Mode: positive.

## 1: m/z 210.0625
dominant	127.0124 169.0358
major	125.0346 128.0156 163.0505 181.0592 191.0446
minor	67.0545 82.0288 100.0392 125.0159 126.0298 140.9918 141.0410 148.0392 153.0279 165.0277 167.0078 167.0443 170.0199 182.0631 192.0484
Tentative composition C7H8N5O3+. Observed at 329 s.
Peaks: 82.0288: C4H4NO+ | 100.0392: C4H6NO2+ | 125.0346: C5H5N2O2+ (C2H3N3O lost) | 126.0298: C4H4N3O2+ (C3H4N2O lost) | 141.0410: C4H5N4O2+ (C3H3NO lost) | 165.0277: C5H3N5O2+• | 169.0358: C5H5N4O3+ (C2H3N lost) | 181.0592: C6H7N5O2+• | 191.0446: C7H5N5O2+•

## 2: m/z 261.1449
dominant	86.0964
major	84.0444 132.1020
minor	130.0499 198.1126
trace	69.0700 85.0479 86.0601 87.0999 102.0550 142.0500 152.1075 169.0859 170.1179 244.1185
[M+H]+, C11H20N2O5, CC(C)CC(NC(=O)CCC(N)C(=O)O)C(=O)O, gamma-Glutamylleucine [level 2] No standard was run, so an isomer is possible. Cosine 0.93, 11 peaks. Observed at 342 s.
Peaks: 84.0444: C4H6NO+ | 86.0601: C4H8NO+ | 86.0964: C5H12N+ | 102.0550: C4H8NO2+ | 130.0499: C5H8NO3+ | 132.1020: C6H14NO2+ | 142.0500: C6H8NO3+ | 152.1075: C9H14NO+ | 169.0859: C9H13O3+ (C2H8N2O2 lost) | 170.1179: C9H16NO2+ (C2H5NO3 lost) | 198.1126: C10H16NO3+ (CH5NO2 lost) | 244.1185: C11H18NO5+ (NH3 lost)

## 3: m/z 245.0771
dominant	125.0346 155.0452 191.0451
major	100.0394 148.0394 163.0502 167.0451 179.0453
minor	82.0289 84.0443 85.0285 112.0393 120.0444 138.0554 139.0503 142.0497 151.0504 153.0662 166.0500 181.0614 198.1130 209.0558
[M+H]+, C9H12N2O6, O=c1[nH]cc(C2OC(CO)C(O)C2O)c(=O)[nH]1, Pseudouridine [level 2]. Observed at 331 s.
Peaks: 82.0289: C4H4NO+ | 84.0443: C4H6NO+ | 85.0285: C4H5O2+ | 100.0394: C4H6NO2+ | 112.0393: C5H6NO2+ | 120.0444: C7H6NO+ | 125.0346: C5H5N2O2+ | 138.0554: C7H8NO2+ | 139.0503: C6H7N2O2+ | 148.0394: C8H6NO2+ (CH7NO4 lost) | 151.0504: C7H7N2O2+ (C2H6O4 lost) | 153.0662: C7H9N2O2+ (C2H4O4 lost) | 155.0452: C6H7N2O3+ (C3H6O3 lost) | 163.0502: C8H7N2O2+ (CH6O4 lost) | 166.0500: C8H8NO3+ (CH5NO3 lost) | 167.0451: C7H7N2O3+ (C2H6O3 lost) | 179.0453: C8H7N2O3+ (CH6O3 lost) | 181.0614: C8H9N2O3+ (CH2O2 + H2O lost) | 191.0451: C9H7N2O3+ (3 H2O lost) | 209.0558: C9H9N2O4+ (2 H2O lost)

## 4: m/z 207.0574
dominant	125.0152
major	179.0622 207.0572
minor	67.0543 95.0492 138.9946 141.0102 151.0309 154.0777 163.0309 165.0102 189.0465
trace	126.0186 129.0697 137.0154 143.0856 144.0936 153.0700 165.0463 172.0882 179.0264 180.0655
Ion formula C12H12ClO+; adduct and structure open. May be an in-source fragment. Observed at 323 s.
Peaks: 67.0543: C5H7+ | 95.0492: C6H7O+ | 125.0152: C7H6Cl+ (C5H6O lost) | 138.9946: C7H4ClO+ (C5H8 lost) | 141.0102: C7H6ClO+ (C5H6 lost) | 151.0309: C9H8Cl+ (C3H4O lost) | 163.0309: C10H8Cl+ (C2H4O lost) | 165.0102: C9H6ClO+ (C3H6 lost) | 179.0622: C11H12Cl+ (CO lost) | 189.0465: C12H10Cl+ (H2O lost) | 207.0572: C12H12ClO+ precursor

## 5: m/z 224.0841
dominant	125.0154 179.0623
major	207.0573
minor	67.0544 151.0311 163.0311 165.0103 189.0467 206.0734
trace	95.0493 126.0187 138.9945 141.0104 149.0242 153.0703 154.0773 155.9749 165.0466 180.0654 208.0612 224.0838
Neutral formula C12H14ClNO ([M+H]+); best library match Norketamine, SMILES NC1(c2ccccc2Cl)CCCCC1=O. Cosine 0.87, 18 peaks. Observed at 339 s.
Peaks: 67.0544: C5H7+ | 95.0493: C6H7O+ | 125.0154: C7H6Cl+ chlorobenzyl | 138.9945: C7H4ClO+ (C5H11N lost) | 141.0104: C7H6ClO+ (C5H9N lost) | 151.0311: C9H8Cl+ (C3H7NO lost) | 163.0311: C10H8Cl+ (C2H7NO lost) | 165.0103: C9H6ClO+ (C3H9N lost) | 165.0466: C10H10Cl+ (C2H5NO lost) | 179.0623: C11H12Cl+ (CH3NO lost) | 189.0467: C12H10Cl+ (H2O + NH3 lost) | 206.0734: C12H13ClN+ (H2O lost) | 207.0573: C12H12ClO+ (NH3 lost) | 224.0838: C12H15ClNO+ precursor

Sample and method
Sample origin: Mus musculus
Preparation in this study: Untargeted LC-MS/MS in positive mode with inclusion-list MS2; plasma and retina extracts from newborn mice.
Method: positive mode LC-MS/MS
Dataset: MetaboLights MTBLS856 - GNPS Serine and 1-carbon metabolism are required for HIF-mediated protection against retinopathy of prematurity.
